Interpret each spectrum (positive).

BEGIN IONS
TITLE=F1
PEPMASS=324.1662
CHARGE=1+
324.1667 100 C13H26NO8+ (precursor)
130.0867 88 C6H12NO2+
306.1555 69 C13H24NO7+ (loss of H2O)
292.1398 58 C12H22NO7+ (loss of CH4O)
146.0814 47 C6H12NO3+
74.0611 33 C3H8NO+
85.0294 31 C4H5O2+
116.0714 24 C5H10NO2+
87.0450 22 C4H7O2+
274.1292 19 C12H20NO6+ (loss of CH6O2)
84.0453 18 C4H6NO+
98.0609 18 C5H8NO+
97.0292 16 C5H5O2+
59.0614 14
END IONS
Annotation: C13H26NO8+; most likely C13H25NO8 as [M+H]+. No structure assigned. Likely class: Organooxygen compounds. Eluted at 1.4 min.

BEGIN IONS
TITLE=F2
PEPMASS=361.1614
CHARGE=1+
361.1611 100 C15H25N2O8+ (precursor)
269.1136 24 C12H17N2O5+ (loss of C3H8O3)
328.1272 9 C14H20N2O7+•
296.1007 6 C13H16N2O6+•
346.1376 6 C14H22N2O8+•
244.1059 4 C10H16N2O5+•
268.1058 4 C12H16N2O5+•
315.1194 3 C13H19N2O7+ (loss of C2H6O)
184.0849 3 C8H12N2O3+•
297.1082 3 C13H17N2O6+ (loss of C2H8O2)
270.1182 2
331.1505 2 C14H23N2O7+ (loss of CH2O)
287.1241 2 C12H19N2O6+ (loss of C3H6O2)
293.1137 2 C14H17N2O5+ (loss of CH8O3)
END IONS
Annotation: C15H25N2O8+; most likely C15H24N2O8 as [M+H]+. No structure assigned. Likely class: Carboxylic acids and derivatives. Eluted at 1.5 min.

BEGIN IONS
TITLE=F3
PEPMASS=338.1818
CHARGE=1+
160.0972 100 C7H14NO3+
338.1813 85 C14H28NO8+ (precursor)
74.0610 46 C3H8NO+
118.0868 37 C5H12NO2+
306.1551 36 C13H24NO7+ (loss of CH4O)
58.0662 30 C3H8N+
88.0765 27 C4H10NO+
98.0608 23 C5H8NO+
174.1128 22 C8H16NO3+
320.1706 21 C14H26NO7+ (loss of H2O)
130.0865 19 C6H12NO2+
144.1022 17 C7H14NO2+
87.0448 16 C4H7O2+
142.0866 14 C7H12NO2+
END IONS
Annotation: The ion is C14H28NO8+. Likely class: Organooxygen compounds. Eluted at 1.5 min.

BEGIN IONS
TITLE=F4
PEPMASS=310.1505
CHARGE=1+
158.0816 100 C7H12NO3+
74.0610 69 C3H8NO+
310.1498 64 C12H24NO8+ (precursor)
218.1027 56 C9H16NO5+ (loss of C3H8O3)
148.0973 45 C6H14NO3+
278.1242 44 C11H20NO7+ (loss of CH4O)
116.0712 42 C5H10NO2+
292.1397 39 C12H22NO7+ (loss of H2O)
103.0397 34 C4H7O3+
130.0867 30 C6H12NO2+
144.0658 27 C6H10NO3+
57.0346 24 C3H5O+
85.0293 22 C4H5O2+
260.1137 21 C11H18NO6+ (loss of CH6O2)
END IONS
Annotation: The ion is C12H24NO8+. Eluted at 1.5 min.

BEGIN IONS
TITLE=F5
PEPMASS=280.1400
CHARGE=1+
248.1133 100 C10H18NO6+ (loss of CH4O)
149.0238 78 C8H5O3+
230.1030 69 C10H16NO5+ (loss of CH6O2)
262.1294 65 C11H20NO6+ (loss of H2O)
280.1402 55 C11H22NO7+ (precursor)
85.0291 33 C4H5O2+
212.0922 33 C10H14NO4+ (loss of CH8O3)
126.0554 27 C6H8NO2+
74.0611 25 C3H8NO+
84.0453 24 C4H6NO+
144.0657 22 C6H10NO3+
152.0704 21 C8H10NO2+
97.0291 21 C5H5O2+
104.0716 20 C4H10NO2+
END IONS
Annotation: C11H22NO7+; most likely C11H21NO7 as [M+H]+. No structure assigned. Eluted at 1.5 min.

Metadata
Listed for the study as a whole: Synechococcus, environmental samples
Mass spectrometer: Q Exactive
Material: marine DOM
Method: Pos mode, MS2
Dataset: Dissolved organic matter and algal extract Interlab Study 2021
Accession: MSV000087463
